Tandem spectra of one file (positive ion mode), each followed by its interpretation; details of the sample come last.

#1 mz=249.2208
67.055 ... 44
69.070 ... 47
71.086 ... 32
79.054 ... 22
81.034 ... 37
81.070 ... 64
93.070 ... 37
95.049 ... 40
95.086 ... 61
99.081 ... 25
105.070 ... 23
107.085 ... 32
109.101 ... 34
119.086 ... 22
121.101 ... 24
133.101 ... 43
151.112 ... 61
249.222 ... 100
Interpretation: Ion formula C17H29O+; adduct and structure open. (p = 1.00). RT = 317 s.
Fragment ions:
  m/z 67.055 C5H7+
  m/z 69.070 C5H9+
  m/z 71.086 C5H11+
  m/z 79.054 C6H7+
  m/z 81.034 C5H5O+
  m/z 81.070 C6H9+
  m/z 93.070 C7H9+
  m/z 95.049 C6H7O+
  m/z 95.086 C7H11+
  m/z 99.081 C6H11O+
  m/z 105.070 C8H9+
  m/z 107.085 C8H11+
  m/z 109.101 C8H13+
  m/z 119.086 C9H11+
  m/z 151.112 C10H15O+ (C7H14 lost)
  m/z 249.222 precursor

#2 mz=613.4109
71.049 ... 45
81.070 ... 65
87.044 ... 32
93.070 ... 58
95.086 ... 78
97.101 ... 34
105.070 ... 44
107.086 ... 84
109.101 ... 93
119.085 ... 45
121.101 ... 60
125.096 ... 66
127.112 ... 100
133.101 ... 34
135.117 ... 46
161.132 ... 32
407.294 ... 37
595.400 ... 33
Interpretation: Ion formula probably C37H57O7+. Another ion of the same compound would help confirm this. (p = 0.56). RT = 320 s.
Fragment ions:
  m/z 71.049 C4H7O+
  m/z 81.070 C6H9+
  m/z 87.044 C4H7O2+
  m/z 93.070 C7H9+
  m/z 95.086 C7H11+
  m/z 97.101 C7H13+
  m/z 105.070 C8H9+
  m/z 107.086 C8H11+
  m/z 109.101 C8H13+
  m/z 119.085 C9H11+
  m/z 127.112 C8H15O+
  m/z 135.117 C10H15+
  m/z 161.132 C12H17+
  m/z 407.294 C28H39O2+
  m/z 595.400 C37H55O6+ (H2O lost)

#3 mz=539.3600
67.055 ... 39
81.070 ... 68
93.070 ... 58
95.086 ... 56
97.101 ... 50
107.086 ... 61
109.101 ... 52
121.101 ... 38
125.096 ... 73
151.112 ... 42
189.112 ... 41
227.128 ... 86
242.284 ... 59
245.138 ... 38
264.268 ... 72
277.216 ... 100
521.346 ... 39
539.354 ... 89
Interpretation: Ion formula C30H51O8+; adduct and structure open. (p = 0.95). RT = 325 s.
Fragment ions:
  m/z 67.055 C5H7+
  m/z 81.070 C6H9+
  m/z 93.070 C7H9+
  m/z 95.086 C7H11+
  m/z 97.101 C7H13+
  m/z 107.086 C8H11+
  m/z 109.101 C8H13+
  m/z 151.112 C10H15O+
  m/z 189.112 C9H17O4+
  m/z 227.128 C12H19O4+
  m/z 245.138 C12H21O5+
  m/z 277.216 C18H29O2+
  m/z 521.346 C30H49O7+ (H2O lost)
  m/z 539.354 precursor

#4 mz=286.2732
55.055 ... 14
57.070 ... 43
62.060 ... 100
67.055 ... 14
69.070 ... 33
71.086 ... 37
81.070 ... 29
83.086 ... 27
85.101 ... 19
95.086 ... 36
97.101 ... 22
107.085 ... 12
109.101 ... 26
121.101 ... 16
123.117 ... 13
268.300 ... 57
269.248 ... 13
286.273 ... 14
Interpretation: [M+H]+ of NAE 15:0, C17H35NO2 (rule-based lipid annotation). RT = 325 s.
Fragment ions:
  m/z 55.055 C4H7+
  m/z 57.070 C4H9+
  m/z 62.060 C2H8NO+
  m/z 67.055 C5H7+
  m/z 69.070 C5H9+
  m/z 71.086 C5H11+
  m/z 81.070 C6H9+
  m/z 83.086 C6H11+
  m/z 85.101 C6H13+
  m/z 95.086 C7H11+
  m/z 97.101 C7H13+
  m/z 107.085 C8H11+
  m/z 109.101 C8H13+
  m/z 123.117 C9H15+
  m/z 269.248 C17H33O2+ (NH3 lost)
  m/z 286.273 precursor

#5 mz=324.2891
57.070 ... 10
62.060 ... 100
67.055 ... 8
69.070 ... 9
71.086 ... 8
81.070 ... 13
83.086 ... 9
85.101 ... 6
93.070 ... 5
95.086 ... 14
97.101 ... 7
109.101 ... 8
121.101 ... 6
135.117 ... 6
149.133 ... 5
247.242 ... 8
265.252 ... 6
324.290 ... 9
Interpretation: Lipid NAE 18:2 (C20H37NO2, [M+H]+); chains and positions are not fixed. (p = 0.91). RT = 326 s.
Fragment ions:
  m/z 57.070 C4H9+
  m/z 62.060 C2H8NO+
  m/z 67.055 C5H7+
  m/z 69.070 C5H9+
  m/z 71.086 C5H11+
  m/z 81.070 C6H9+
  m/z 83.086 C6H11+
  m/z 85.101 C6H13+
  m/z 93.070 C7H9+
  m/z 95.086 C7H11+
  m/z 97.101 C7H13+
  m/z 109.101 C8H13+
  m/z 135.117 C10H15+
  m/z 149.133 C11H17+
  m/z 247.242 C18H31+ (C2H7NO2 lost)
  m/z 265.252 C18H33O+ (C2H5NO lost)
  m/z 324.290 precursor

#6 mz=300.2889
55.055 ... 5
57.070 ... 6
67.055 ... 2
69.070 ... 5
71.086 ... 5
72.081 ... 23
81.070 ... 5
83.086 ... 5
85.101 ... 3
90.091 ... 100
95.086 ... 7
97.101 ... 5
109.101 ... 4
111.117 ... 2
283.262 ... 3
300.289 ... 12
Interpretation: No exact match. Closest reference: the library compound, CCCCCCCCCCCCCC(=O)NC(CCC)C(=O)O ([M+H]+ 328.2846), shifted by -27.9949 (-CO). Ion C18H38NO2+, neutral C18H37NO2. The formula is firmer than the structure. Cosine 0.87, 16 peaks. RT = 326 s.
Fragment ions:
  m/z 55.055 C4H7+
  m/z 57.070 C4H9+
  m/z 67.055 C5H7+
  m/z 69.070 C5H9+
  m/z 71.086 C5H11+
  m/z 72.081 C4H10N+
  m/z 81.070 C6H9+
  m/z 83.086 C6H11+
  m/z 85.101 C6H13+
  m/z 90.091 C4H12NO+
  m/z 95.086 C7H11+
  m/z 97.101 C7H13+
  m/z 109.101 C8H13+
  m/z 111.117 C8H15+
  m/z 300.289 precursor

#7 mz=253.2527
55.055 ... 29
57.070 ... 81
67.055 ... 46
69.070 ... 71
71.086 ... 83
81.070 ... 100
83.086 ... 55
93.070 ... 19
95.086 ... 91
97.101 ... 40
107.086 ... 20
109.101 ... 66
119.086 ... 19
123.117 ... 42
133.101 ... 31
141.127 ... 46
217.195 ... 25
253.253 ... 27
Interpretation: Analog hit: FA 18:1 | [M+H]+ | delta -30.0106 | -CH2O. Ion C17H33O+, neutral C17H32O. Treat the relationship as a lead only. RT = 329 s.
Fragment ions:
  m/z 55.055 C4H7+
  m/z 57.070 C4H9+
  m/z 67.055 C5H7+
  m/z 69.070 C5H9+
  m/z 71.086 C5H11+
  m/z 81.070 C6H9+
  m/z 83.086 C6H11+
  m/z 93.070 C7H9+
  m/z 95.086 C7H11+
  m/z 97.101 C7H13+
  m/z 107.086 C8H11+
  m/z 109.101 C8H13+
  m/z 123.117 C9H15+
  m/z 141.127 C9H17O+
  m/z 253.253 precursor

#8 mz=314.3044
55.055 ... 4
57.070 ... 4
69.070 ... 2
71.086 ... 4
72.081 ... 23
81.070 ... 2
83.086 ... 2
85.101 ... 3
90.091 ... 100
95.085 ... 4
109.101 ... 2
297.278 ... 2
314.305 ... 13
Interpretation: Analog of Pentadecanoyl Ethanolamide (CCCCCCCCCCCCCCC(=O)NCCO); mass difference +28.0313, +C2H4. Formula C19H39NO2, [M+H]+. Reads as C2H4 more (chain two carbons longer, or two methyls). The link is tentative. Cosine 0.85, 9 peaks. RT = 331 s.
Fragment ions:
  m/z 57.070 C4H9+
  m/z 69.070 C5H9+
  m/z 71.086 C5H11+
  m/z 81.070 C6H9+
  m/z 83.086 C6H11+
  m/z 85.101 C6H13+
  m/z 90.091 C4H12NO+
  m/z 95.085 C7H11+
  m/z 109.101 C8H13+
  m/z 297.278 C19H37O2+ (NH3 lost)
  m/z 314.305 precursor

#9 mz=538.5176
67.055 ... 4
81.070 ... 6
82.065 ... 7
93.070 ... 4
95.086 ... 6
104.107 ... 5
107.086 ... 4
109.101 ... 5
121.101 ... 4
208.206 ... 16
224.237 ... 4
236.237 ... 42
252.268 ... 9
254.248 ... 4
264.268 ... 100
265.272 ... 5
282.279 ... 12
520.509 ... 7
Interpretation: Lipid: Cer 34:1;O2 (C34H67NO3, [M+H]+). RT = 332 s.
Fragment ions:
  m/z 67.055 C5H7+
  m/z 81.070 C6H9+
  m/z 82.065 C5H8N+
  m/z 93.070 C7H9+
  m/z 95.086 C7H11+
  m/z 107.086 C8H11+
  m/z 109.101 C8H13+
  m/z 208.206 C14H26N+
  m/z 224.237 C15H30N+
  m/z 236.237 C16H30N+
  m/z 252.268 C17H34N+
  m/z 254.248 C16H32NO+
  m/z 264.268 C18H34N+
  m/z 282.279 C18H36NO+
  m/z 520.509 C34H66NO2+ (H2O lost)

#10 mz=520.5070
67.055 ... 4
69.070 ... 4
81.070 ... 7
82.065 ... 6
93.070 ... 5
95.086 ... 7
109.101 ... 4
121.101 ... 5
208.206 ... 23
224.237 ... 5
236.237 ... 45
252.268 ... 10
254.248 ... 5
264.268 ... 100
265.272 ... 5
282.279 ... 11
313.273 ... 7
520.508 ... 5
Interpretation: [M+H-H2O]+ of Cer 34:1;O2, C34H67NO3 (rule-based lipid annotation). RT = 337 s.
Fragment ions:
  m/z 81.070 C6H9+
  m/z 82.065 C5H8N+
  m/z 93.070 C7H9+
  m/z 95.086 C7H11+
  m/z 109.101 C8H13+
  m/z 208.206 C14H26N+
  m/z 224.237 C15H30N+
  m/z 236.237 C16H30N+
  m/z 252.268 C17H34N+
  m/z 254.248 C16H32NO+
  m/z 264.268 C18H34N+
  m/z 282.279 C18H36NO+
  m/z 520.508 precursor

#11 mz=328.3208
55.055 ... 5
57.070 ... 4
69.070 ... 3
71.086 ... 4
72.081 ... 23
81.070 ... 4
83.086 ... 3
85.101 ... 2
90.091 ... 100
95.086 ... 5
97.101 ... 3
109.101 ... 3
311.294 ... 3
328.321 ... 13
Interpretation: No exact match. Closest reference: Palmitoylethanolamide, CCCCCCCCCCCCCCCC(=O)NCCO ([M+H]+ 300.2897), shifted by +28.0313 (+C2H4). That gives C20H41NO2 ([M+H]+). Probably C2H4 more (chain two carbons longer, or two methyls); the site is not known. RT = 339 s.
Fragment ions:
  m/z 55.055 C4H7+
  m/z 57.070 C4H9+
  m/z 69.070 C5H9+
  m/z 71.086 C5H11+
  m/z 72.081 C4H10N+
  m/z 81.070 C6H9+
  m/z 83.086 C6H11+
  m/z 85.101 C6H13+
  m/z 90.091 C4H12NO+
  m/z 95.086 C7H11+
  m/z 97.101 C7H13+
  m/z 109.101 C8H13+
  m/z 311.294 C20H39O2+ (NH3 lost)
  m/z 328.321 precursor

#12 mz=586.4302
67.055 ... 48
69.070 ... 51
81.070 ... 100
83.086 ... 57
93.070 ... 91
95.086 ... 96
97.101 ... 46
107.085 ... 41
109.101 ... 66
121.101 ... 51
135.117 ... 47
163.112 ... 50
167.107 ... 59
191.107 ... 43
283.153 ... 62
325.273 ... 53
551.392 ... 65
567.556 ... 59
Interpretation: Ion formula C32H60NO8+; adduct and structure open. (p = 0.97). RT = 344 s.
Fragment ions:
  m/z 67.055 C5H7+
  m/z 69.070 C5H9+
  m/z 81.070 C6H9+
  m/z 83.086 C6H11+
  m/z 93.070 C7H9+
  m/z 95.086 C7H11+
  m/z 97.101 C7H13+
  m/z 107.085 C8H11+
  m/z 109.101 C8H13+
  m/z 135.117 C10H15+
  m/z 163.112 C11H15O+
  m/z 167.107 C10H15O2+
  m/z 191.107 C12H15O2+
  m/z 283.153 C15H23O5+
  m/z 325.273 C20H37O3+
  m/z 551.392 C32H55O7+ (H2O + NH3 lost)

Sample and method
Source: Homo sapiens
Acquired on: Q Exactive
Sample metadata: clinical group: healthy; method: C18 positive ESI, Q Exactive; material: feces; extract: ethanol-water (9:1)
Project: Amerindians UrbanizationGradient
